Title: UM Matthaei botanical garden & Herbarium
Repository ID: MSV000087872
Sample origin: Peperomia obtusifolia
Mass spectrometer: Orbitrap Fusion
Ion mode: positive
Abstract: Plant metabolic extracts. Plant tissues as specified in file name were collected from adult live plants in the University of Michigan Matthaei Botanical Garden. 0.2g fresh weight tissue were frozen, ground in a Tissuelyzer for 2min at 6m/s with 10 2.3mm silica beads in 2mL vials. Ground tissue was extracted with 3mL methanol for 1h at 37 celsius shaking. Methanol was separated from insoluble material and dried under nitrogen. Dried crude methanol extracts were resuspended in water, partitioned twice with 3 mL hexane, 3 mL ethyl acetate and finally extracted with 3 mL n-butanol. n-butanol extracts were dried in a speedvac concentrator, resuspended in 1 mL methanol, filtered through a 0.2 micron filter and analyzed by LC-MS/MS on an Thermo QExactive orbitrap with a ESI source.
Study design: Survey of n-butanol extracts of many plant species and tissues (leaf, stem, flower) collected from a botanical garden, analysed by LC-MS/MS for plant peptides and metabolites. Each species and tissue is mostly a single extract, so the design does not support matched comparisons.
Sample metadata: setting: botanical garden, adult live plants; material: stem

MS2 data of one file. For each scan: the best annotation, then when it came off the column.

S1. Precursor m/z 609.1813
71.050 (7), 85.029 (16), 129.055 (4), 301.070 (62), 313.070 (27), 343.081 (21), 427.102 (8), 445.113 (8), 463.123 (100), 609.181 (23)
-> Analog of Icariin (COc1ccc(-c2oc3c(CC=C(C)C)c(OC4OC(CO)C(O)C(O)C4O)cc(O)c3c(=O)c2OC2OC(C)C(O)C(O)C2O)cc1); mass difference -68.0626, -C5H8. So [M+H]+ of C28H32O15. The link is tentative. Elutes at 4.3 min.
Annotated peaks: 609.181: precursor; 463.123: C22H23O11+; 313.070: C17H13O6+; 301.070: C16H13O6+; 129.055: C6H9O3+; 85.029: C4H5O2+; 71.050: C4H7O+

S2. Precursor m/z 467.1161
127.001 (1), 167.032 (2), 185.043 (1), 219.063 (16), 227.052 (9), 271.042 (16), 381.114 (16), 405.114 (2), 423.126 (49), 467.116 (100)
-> Ion C19H24NaO12+, likely [M+Na]+ of C19H24O12; structure open. Class: Organooxygen compounds. Elutes at 4.2 min.
Annotated peaks: 467.116: precursor; 423.126: C18H24NaO10+ (CO2 lost); 381.114: C16H22NaO9+ (C3H2O3 lost); 271.042: C9H12NaO8+; 227.052: C8H12NaO6+; 219.063: C10H12NaO4+; 167.032: C6H8NaO4+

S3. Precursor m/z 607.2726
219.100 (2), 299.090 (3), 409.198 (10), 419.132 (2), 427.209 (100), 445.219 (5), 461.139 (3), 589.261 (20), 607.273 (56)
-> Ion C29H44NaO12+, likely [M+Na]+ of C29H44O12; structure open. Elutes at 4.8 min.
Annotated peaks: 607.273: precursor; 589.261: C29H42NaO11+ (H2O lost); 445.219: C23H34NaO7+; 427.209: C23H32NaO6+; 409.198: C23H30NaO5+

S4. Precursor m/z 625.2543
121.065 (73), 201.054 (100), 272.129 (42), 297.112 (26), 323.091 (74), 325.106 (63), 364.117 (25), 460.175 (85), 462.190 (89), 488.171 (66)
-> Ion C36H37N2O8+, likely [M+H]+ of C36H36N2O8; structure open. Elutes at 5.2 min.
Candidates for C36H36N2O8 [M+H]+, with the chance of each: Cannabisin D, COc1cc(C2c3cc(O)c(OC)cc3C=C(C(=O)NCCc3ccc(O)cc3)C2C(=O)NCCc2ccc(O)cc2)ccc1O: 0.10; Grossamide or its isomer, COc1cc(C2Oc3c(OC)cc(C=CC(=O)NCCc4ccc(O)cc4)cc3C2C(=O)NCCc2ccc(O)cc2)ccc1O: 0.09; Heliotropamide, COc1cc(C=C2C(=O)N(CCc3ccc(O)cc3)C(c3ccc(O)c(OC)c3)C2C(=O)NCCc2ccc(O)cc2)ccc1O: 0.05; COc1cc(C=C(C(=O)NCCc2ccc(O)cc2)C(=Cc2ccc(O)c(OC)c2)C(=O)NCCc2ccc(O)cc2)ccc1O: 0.05; COc1cc(C2c3cc(O)c(OC)cc3C(=CC(=O)NCCc3ccc(O)cc3)C2C(=O)NCCc2ccc(O)cc2)ccc1O: 0.05; something else: 0.66
Annotated peaks: 488.171: C28H26NO7+; 462.190: C27H28NO6+; 460.175: C27H26NO6+; 364.117: C21H18NO5+; 325.106: C19H17O5+; 323.091: C19H15O5+; 297.112: C18H17O4+; 272.129: C16H18NO3+; 201.054: C12H9O3+; 121.065: C8H9O+

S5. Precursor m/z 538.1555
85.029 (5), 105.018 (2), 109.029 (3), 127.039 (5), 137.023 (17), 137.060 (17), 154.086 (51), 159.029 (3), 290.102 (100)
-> Ion formula C24H28NO13+; adduct and structure open. Class: Organooxygen compounds. Elutes at 4.4 min.
Annotated peaks: 290.102: C15H16NO5+; 154.086: C8H12NO2+; 137.060: C8H9O2+; 137.023: C7H5O3+; 127.039: C6H7O3+; 85.029: C4H5O2+

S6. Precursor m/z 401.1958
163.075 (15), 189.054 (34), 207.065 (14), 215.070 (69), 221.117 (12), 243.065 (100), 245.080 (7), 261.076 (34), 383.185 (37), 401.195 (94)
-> Ion formula C23H29O6+; adduct and structure open. Elutes at 4.9 min.
Annotated peaks: 401.195: precursor; 383.185: C23H27O5+ (H2O lost); 261.076: C14H13O5+; 245.080: C14H13O4+; 243.065: C14H11O4+; 221.117: C13H17O3+; 215.070: C13H11O3+; 207.065: C11H11O4+; 189.054: C11H9O3+; 163.075: C10H11O2+

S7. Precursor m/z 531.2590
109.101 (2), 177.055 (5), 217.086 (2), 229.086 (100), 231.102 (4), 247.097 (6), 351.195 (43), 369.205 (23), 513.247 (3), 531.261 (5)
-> Ion formula C29H39O9+; adduct and structure open. Another ion of the same compound would help confirm this. Elutes at 5.4 min.
Annotated peaks: 531.261: precursor; 369.205: C23H29O4+; 351.195: C23H27O3+; 247.097: C14H15O4+; 229.086: C14H13O3+; 177.055: C10H9O3+

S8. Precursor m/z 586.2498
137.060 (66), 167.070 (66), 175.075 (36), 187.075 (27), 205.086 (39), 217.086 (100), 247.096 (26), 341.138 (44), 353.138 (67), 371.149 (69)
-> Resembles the [M+NH4]+ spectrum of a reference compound (COc1cc(C(O)C2COC(c3ccc(OC4OC(CO)C(O)C(O)C4O)c(OC)c3)C2CO)ccc1O, m/z 556.2389); the precursor differs by +CH2O. Formula C27H36O13, [M+NH4]+. The formula is firmer than the structure. Elutes at 3.9 min.
Annotated peaks: 247.096: C14H15O4+; 217.086: C13H13O3+; 205.086: C12H13O3+; 187.075: C12H11O2+; 175.075: C11H11O2+; 167.070: C9H11O3+; 137.060: C8H9O2+

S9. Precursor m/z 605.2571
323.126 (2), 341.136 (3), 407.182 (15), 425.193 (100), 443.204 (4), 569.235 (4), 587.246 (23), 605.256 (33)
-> Ion C29H42NaO12+, likely [M+Na]+ of C29H42O12; structure open. Elutes at 4.7 min.
Annotated peaks: 605.256: precursor; 587.246: C29H40NaO11+ (H2O lost); 425.193: C23H30NaO6+; 407.182: C23H28NaO5+

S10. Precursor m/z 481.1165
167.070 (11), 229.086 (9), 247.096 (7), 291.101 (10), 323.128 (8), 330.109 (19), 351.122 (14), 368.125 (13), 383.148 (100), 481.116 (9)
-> Ion formula C22H25O10S+; adduct and structure open. Elutes at 4.0 min.
Annotated peaks: 481.116: precursor; 383.148: C22H23O6+ (H2O4S lost); 368.125: C21H20O6+•; 351.122: C21H19O5+; 330.109: C18H18O6+•; 323.128: C20H19O4+; 291.101: C19H15O3+; 247.096: C14H15O4+; 229.086: C14H13O3+; 167.070: C9H11O3+

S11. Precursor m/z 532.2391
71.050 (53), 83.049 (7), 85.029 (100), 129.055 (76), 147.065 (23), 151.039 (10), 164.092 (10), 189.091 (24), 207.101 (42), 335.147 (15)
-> Ion C24H38NO12+, likely [M+NH4]+ of C24H34O12; structure open. Elutes at 4.6 min.
Annotated peaks: 207.101: C12H15O3+; 189.091: C12H13O2+; 164.092: C6H14NO4+; 151.039: C8H7O3+; 147.065: C6H11O4+; 129.055: C6H9O3+; 85.029: C4H5O2+; 83.049: C5H7O+; 71.050: C4H7O+

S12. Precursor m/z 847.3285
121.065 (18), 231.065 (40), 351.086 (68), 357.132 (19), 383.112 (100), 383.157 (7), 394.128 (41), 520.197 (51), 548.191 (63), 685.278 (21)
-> Ion C44H51N2O15+, likely [M+H]+ of C44H50N2O15; structure open. Class: Lignan glycosides. Elutes at 5.1 min.
Annotated peaks: 685.278: C38H41N2O10+; 548.191: C30H30NO9+; 520.197: C29H30NO8+; 394.128: C22H20NO6+; 383.112: C21H19O7+; 357.132: C20H21O6+; 351.086: C20H15O6+; 231.065: C13H11O4+; 121.065: C8H9O+

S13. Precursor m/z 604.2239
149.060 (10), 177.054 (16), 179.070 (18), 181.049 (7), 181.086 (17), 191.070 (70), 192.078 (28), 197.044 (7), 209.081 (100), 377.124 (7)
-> Ion C26H38NO15+, likely [M+NH4]+ of C26H34O15; structure open. Elutes at 4.0 min.
Annotated peaks: 377.124: C19H21O8+; 209.081: C11H13O4+; 197.044: C9H9O5+; 192.078: C11H12O3+•; 191.070: C11H11O3+; 181.086: C10H13O3+; 181.049: C9H9O4+; 179.070: C10H11O3+; 177.054: C10H9O3+; 149.060: C9H9O2+

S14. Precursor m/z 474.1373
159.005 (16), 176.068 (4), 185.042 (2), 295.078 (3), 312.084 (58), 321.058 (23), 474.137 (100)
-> Ion C21H25NNaO10+, likely [M+Na]+ of C21H25NO10; structure open. Elutes at 4.1 min.
Candidates for C21H25NO10 [M+Na]+, with the chance of each: O=C(NCCc1ccc(O)c(O)c1)c1c(O)cccc1OC1OC(CO)C(O)C(O)C1O (in silico): 0.16; something else: 0.84
Annotated peaks: 474.137: precursor; 321.058: C13H14NaO8+; 312.084: C15H15NNaO5+; 295.078: C12H16NaO7+; 176.068: C8H11NNaO2+; 159.005: C7H4NaO3+

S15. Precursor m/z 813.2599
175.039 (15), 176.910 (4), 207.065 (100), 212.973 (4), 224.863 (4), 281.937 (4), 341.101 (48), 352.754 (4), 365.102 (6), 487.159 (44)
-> Ion C40H45O18+, likely [M+H]+ of C40H44O18; structure open. Elutes at 4.9 min.
Annotated peaks: 487.159: C25H27O10+; 365.102: C21H17O6+; 341.101: C19H17O6+; 207.065: C11H11O4+; 175.039: C10H7O3+

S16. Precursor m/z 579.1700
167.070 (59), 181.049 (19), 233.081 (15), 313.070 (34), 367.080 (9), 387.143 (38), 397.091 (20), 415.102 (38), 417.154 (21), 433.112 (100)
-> Level 3: C27H30O14 | [M+H]+ | Vitexin-2''-O-rhamnoside or isomer | CC1OC(OC2C(c3c(O)cc(O)c4c(=O)cc(-c5ccc(O)cc5)oc34)OC(CO)C(O)C2O)C(O)C(O)C1O. Elutes at 4.3 min.
Annotated peaks: 433.112: C21H21O10+; 417.154: C22H25O8+; 415.102: C21H19O9+; 397.091: C21H17O8+; 387.143: C21H23O7+; 367.080: C20H15O7+; 313.070: C17H13O6+; 233.081: C13H13O4+; 181.049: C9H9O4+; 167.070: C9H11O3+

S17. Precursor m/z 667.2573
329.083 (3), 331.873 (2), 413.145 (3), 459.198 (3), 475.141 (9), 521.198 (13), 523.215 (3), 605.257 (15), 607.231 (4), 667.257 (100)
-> Ion C30H44NaO15+, likely [M+Na]+ of C30H44O15; structure open. Another ion of the same compound would help confirm this. Elutes at 5.4 min.
Annotated peaks: 667.257: precursor; 605.257: C29H42NaO12+ (CH2O3 lost); 521.198: C24H34NaO11+; 475.141: C18H28NaO13+; 459.198: C23H32NaO8+; 413.145: C19H25O10+; 329.083: C21H13O4+

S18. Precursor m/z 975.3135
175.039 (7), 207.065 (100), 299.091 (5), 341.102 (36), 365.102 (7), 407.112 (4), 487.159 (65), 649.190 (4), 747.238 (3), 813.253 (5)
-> Ion C46H55O23+, likely [M+H]+ of C46H54O23; structure open. Class: Flavonoids. Elutes at 5.0 min.
Annotated peaks: 649.190: C34H33O13+; 487.159: C25H27O10+; 407.112: C23H19O7+; 365.102: C21H17O6+; 341.102: C19H17O6+; 299.091: C17H15O5+; 207.065: C11H11O4+; 175.039: C10H7O3+

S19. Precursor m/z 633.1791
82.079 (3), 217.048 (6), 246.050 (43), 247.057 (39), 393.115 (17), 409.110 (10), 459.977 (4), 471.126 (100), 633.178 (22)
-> Ion C28H34NaO15+, likely [M+Na]+ of C28H34O15; structure open. Elutes at 4.6 min.
Candidates for C28H34O15 [M+Na]+, with the chance of each: COc1cc(C=CC(=O)O)cc(OC)c1OC(CO)C(=O)c1cc(OC)c(OC2OC(CO)C(O)C(O)C2O)c(OC)c1 (in silico): 0.11; something else: 0.89
Annotated peaks: 633.178: precursor; 471.126: C22H24NaO10+; 409.110: C17H22NaO10+; 393.115: C17H22NaO9+; 247.057: C11H12NaO5+; 246.050: C11H11NaO5+•; 217.048: C10H10NaO4+

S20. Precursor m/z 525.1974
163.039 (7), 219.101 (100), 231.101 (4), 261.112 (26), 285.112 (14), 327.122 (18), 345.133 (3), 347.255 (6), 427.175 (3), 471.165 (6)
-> Ion formula C25H33O12+; adduct and structure open. Elutes at 5.1 min.
Annotated peaks: 471.165: C25H27O9+ (3 H2O lost); 327.122: C19H19O5+; 285.112: C17H17O4+; 261.112: C15H17O4+; 219.101: C13H15O3+; 163.039: C9H7O3+

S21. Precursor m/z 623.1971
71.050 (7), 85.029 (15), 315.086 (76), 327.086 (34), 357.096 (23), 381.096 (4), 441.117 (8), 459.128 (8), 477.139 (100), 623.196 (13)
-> Ion C29H35O15+, likely [M+H]+ of C29H34O15; structure open. Class: Flavonoids. Elutes at 4.5 min.
Annotated peaks: 623.196: precursor; 477.139: C23H25O11+; 459.128: C23H23O10+; 441.117: C23H21O9+; 381.096: C21H17O7+; 357.096: C19H17O7+; 327.086: C18H15O6+; 315.086: C17H15O6+; 85.029: C4H5O2+; 71.050: C4H7O+

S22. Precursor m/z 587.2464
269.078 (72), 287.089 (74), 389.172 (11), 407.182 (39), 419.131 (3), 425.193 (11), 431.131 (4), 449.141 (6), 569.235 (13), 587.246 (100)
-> Ion C29H40NaO11+, likely [M+Na]+ of C29H40O11; structure open. Elutes at 4.8 min.
Annotated peaks: 587.246: precursor; 569.235: C29H38NaO10+ (H2O lost); 449.141: C20H26NaO10+; 431.131: C20H24NaO9+; 425.193: C23H30NaO6+; 407.182: C23H28NaO5+; 389.172: C23H26NaO4+; 287.089: C14H16NaO5+; 269.078: C14H14NaO4+

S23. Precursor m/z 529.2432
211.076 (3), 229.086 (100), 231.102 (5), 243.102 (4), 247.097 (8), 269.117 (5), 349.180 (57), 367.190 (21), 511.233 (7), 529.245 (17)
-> Ion formula C29H37O9+; adduct and structure open. Elutes at 4.7 min.
Annotated peaks: 529.245: precursor; 511.233: C29H35O8+ (H2O lost); 367.190: C23H27O4+; 349.180: C23H25O3+; 269.117: C17H17O3+; 247.097: C14H15O4+; 231.102: C14H15O3+; 229.086: C14H13O3+

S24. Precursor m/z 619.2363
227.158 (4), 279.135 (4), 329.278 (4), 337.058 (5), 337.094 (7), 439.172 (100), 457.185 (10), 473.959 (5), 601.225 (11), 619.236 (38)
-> Ion formula C29H40NaO13+; adduct and structure open. Elutes at 4.9 min.
Annotated peaks: 619.236: precursor; 601.225: C29H38NaO12+ (H2O lost); 457.185: C23H30NaO8+; 439.172: C23H28NaO7+

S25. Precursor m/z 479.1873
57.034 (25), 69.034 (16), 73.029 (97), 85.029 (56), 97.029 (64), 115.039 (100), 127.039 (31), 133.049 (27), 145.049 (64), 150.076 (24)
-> [M+NH4]+, C19H27NO12, O=[N+]([O-])CCc1ccc(OC2OC(COC3OCC(O)C(O)C3O)C(O)C(O)C2O)cc1, Thalictricoside [level 2] Regioisomers cannot be ruled out by MS2. Class: Organic oxygen compounds / Organooxygen compounds. Elutes at 4.0 min.
Annotated peaks: 150.076: C5H12NO4+; 145.049: C6H9O4+; 133.049: C5H9O4+; 127.039: C6H7O3+; 115.039: C5H7O3+; 97.029: C5H5O2+; 85.029: C4H5O2+; 73.029: C3H5O2+; 69.034: C4H5O+; 57.034: C3H5O+

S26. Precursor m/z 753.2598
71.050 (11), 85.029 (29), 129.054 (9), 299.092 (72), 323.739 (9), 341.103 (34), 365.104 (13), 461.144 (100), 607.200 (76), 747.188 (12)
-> Ion C35H45O18+, likely [M+H]+ of C35H44O18; structure open. Elutes at 4.9 min.
Annotated peaks: 607.200: C29H35O14+; 461.144: C23H25O10+; 365.104: C21H17O6+; 341.103: C19H17O6+; 299.092: C17H15O5+; 129.054: C6H9O3+; 85.029: C4H5O2+; 71.050: C4H7O+

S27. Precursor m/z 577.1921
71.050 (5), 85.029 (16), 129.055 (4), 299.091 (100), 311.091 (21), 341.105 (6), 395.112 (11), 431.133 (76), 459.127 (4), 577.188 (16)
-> Ion formula C28H33O13+; adduct and structure open. Class: Flavonoids. Elutes at 5.4 min.
Annotated peaks: 577.188: precursor; 431.133: C22H23O9+; 395.112: C22H19O7+; 311.091: C18H15O5+; 299.091: C17H15O5+; 85.029: C4H5O2+; 71.050: C4H7O+

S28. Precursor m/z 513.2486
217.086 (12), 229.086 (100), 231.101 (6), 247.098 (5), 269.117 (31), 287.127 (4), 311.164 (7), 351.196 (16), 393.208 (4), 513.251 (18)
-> Ion formula C29H37O8+; adduct and structure open. Elutes at 5.4 min.
Annotated peaks: 513.251: precursor; 393.208: C25H29O4+; 351.196: C23H27O3+; 311.164: C20H23O3+; 287.127: C17H19O4+; 269.117: C17H17O3+; 247.098: C14H15O4+; 231.101: C14H15O3+; 229.086: C14H13O3+; 217.086: C13H13O3+

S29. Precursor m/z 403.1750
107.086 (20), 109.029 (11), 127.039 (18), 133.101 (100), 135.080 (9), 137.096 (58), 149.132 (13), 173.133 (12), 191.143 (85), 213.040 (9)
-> Ion C22H27O7+, likely [M+H]+ of C22H26O7; structure open. Elutes at 5.2 min.
Annotated peaks: 213.040: C9H9O6+; 191.143: C13H19O+; 173.133: C13H17+; 149.132: C11H17+; 137.096: C9H13O+; 135.080: C9H11O+; 133.101: C10H13+; 127.039: C6H7O3+; 109.029: C6H5O2+; 107.086: C8H11+

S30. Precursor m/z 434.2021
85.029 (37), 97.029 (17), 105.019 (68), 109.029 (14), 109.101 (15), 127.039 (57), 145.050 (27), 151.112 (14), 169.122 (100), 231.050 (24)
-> Ion C19H32NO10+, likely [M+NH4]+ of C19H28O10; structure open. Class: Prenol lipids. Elutes at 4.8 min.
Annotated peaks: 231.050: C9H11O7+; 169.122: C10H17O2+; 151.112: C10H15O+; 145.050: C6H9O4+; 127.039: C6H7O3+; 109.101: C8H13+; 109.029: C6H5O2+; 105.019: C3H5O4+; 97.029: C5H5O2+; 85.029: C4H5O2+

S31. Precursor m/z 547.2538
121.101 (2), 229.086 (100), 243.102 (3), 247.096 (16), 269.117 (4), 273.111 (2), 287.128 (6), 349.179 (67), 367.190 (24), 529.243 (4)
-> Ion formula C29H39O10+; adduct and structure open. Elutes at 4.8 min.
Annotated peaks: 367.190: C23H27O4+; 349.179: C23H25O3+; 287.128: C17H19O4+; 269.117: C17H17O3+; 247.096: C14H15O4+; 229.086: C14H13O3+

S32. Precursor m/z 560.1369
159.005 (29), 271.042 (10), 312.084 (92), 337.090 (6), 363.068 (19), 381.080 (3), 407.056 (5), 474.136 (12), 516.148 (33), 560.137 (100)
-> Ion C24H27NNaO13+, likely [M+Na]+ of C24H27NO13; structure open. Elutes at 4.4 min.
Annotated peaks: 560.137: precursor; 516.148: C23H27NNaO11+ (CO2 lost); 474.136: C21H25NNaO10+ (C3H2O3 lost); 363.068: C15H16NaO9+; 337.090: C14H18NaO8+; 312.084: C15H15NNaO5+; 159.005: C7H4NaO3+

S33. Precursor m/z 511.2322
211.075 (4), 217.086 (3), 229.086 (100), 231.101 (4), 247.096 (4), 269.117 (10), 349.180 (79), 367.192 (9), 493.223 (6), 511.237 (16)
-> Ion formula C29H35O8+; adduct and structure open. Another ion of the same compound would help confirm this. Elutes at 4.8 min.
Annotated peaks: 511.237: precursor; 493.223: C29H33O7+ (H2O lost); 367.192: C23H27O4+; 349.180: C23H25O3+; 269.117: C17H17O3+; 247.096: C14H15O4+; 229.086: C14H13O3+

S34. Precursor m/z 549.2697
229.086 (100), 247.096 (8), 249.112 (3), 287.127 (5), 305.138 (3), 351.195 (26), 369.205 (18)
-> Ion formula C29H41O10+; adduct and structure open. Elutes at 5.0 min.
Annotated peaks: 369.205: C23H29O4+; 351.195: C23H27O3+; 287.127: C17H19O4+; 247.096: C14H15O4+; 229.086: C14H13O3+

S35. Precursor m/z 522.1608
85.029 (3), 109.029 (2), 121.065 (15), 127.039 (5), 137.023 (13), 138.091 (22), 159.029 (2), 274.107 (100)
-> Ion formula C24H28NO12+; adduct and structure open. Elutes at 4.7 min.
Annotated peaks: 274.107: C15H16NO4+; 138.091: C8H12NO+; 137.023: C7H5O3+; 127.039: C6H7O3+; 121.065: C8H9O+
